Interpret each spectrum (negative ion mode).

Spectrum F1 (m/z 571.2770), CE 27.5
349.2022 100 C20H29O5-
59.0138 49 C2H3O2-
89.0244 48 C3H5O3-
179.0559 40 C6H11O6-
71.0137 26 C3H3O2-
101.0243 19 C4H5O3-
331.1920 18 C20H27O4-
119.0347 15 C4H7O4-
303.1966 13 C19H27O3-
113.0245 10 C5H5O3-
78.9591 8
75.0086 7 C2H3O3-
161.0461 4 C6H9O5-
165.0555 4
391.2134 3
150.0321 3
83.0501 2
85.0295 2
193.2184 2
427.9691 2
Call: The ion is C28H43O12-. (p = 0.95).

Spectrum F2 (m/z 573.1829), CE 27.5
197.0455 100 C9H9O5-
72.9930 51 C2HO3-
179.0350 49 C9H7O4-
135.0452 29 C8H7O2-
123.0451 22 C7H7O2-
Call: The ion is C25H33O15-. (p = 0.98).

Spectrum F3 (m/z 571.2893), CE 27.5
571.2897 100 precursor
255.2332 96 C16H31O2-
152.9958 54 C3H6O5P-
241.0121 40 C6H10O8P-
78.9590 24 O3P-
315.0484 8 C9H16O10P-
96.9695 8 H2O4P-
Call: Level 3: LPI 16:0 | C25H49O12P | [M-H]-.

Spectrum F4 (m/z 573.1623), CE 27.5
173.0454 100 C7H9O5-
397.1143 81 C18H21O10-
137.0244 35 C7H5O3-
164.0479 34 C9H8O3-•
223.0614 31 C11H11O5-
93.0346 29 C6H5O-
149.0244 20
349.0937 16 C17H17O8-
155.0350 13 C7H7O4-
175.0403 11 C10H7O3-
134.0374 9
573.1642 9 precursor
59.0139 8 C2H3O2-
193.0510 8 C10H9O4-
191.0559 4 C7H11O6-
111.0452 3 C6H7O2-
71.0138 3 C3H3O2-
113.0246 2
101.0242 2 C4H5O3-
160.0165 2
Call: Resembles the [M-H]- spectrum of 4,5-Diferuloylquinic acid (COc1cc(C=CC(=O)OC2CC(O)(C(=O)O)CC(O)C2OC(=O)C=Cc2ccc(O)c(OC)c2)ccc1O, m/z 543.1508); the precursor differs by +CH2O. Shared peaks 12, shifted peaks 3. Formula C28H30O13, [M-H]-. The scaffold is a hypothesis.

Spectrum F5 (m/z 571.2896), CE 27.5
571.2894 100 precursor
255.2331 78 C16H31O2-
152.9958 44 C3H6O5P-
241.0120 26 C6H10O8P-
78.9590 22 O3P-
96.9696 6 H2O4P-
315.0495 6 C9H16O10P-
Call: Level 3: LPI 16:0 | C25H49O12P | [M-H]-.

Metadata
Organism listed for the study: Coptis chinensis
MS platform: Q Exactive
Title: Reference metabolome of Coptis chinensis, several tissues, redundant spectra removed
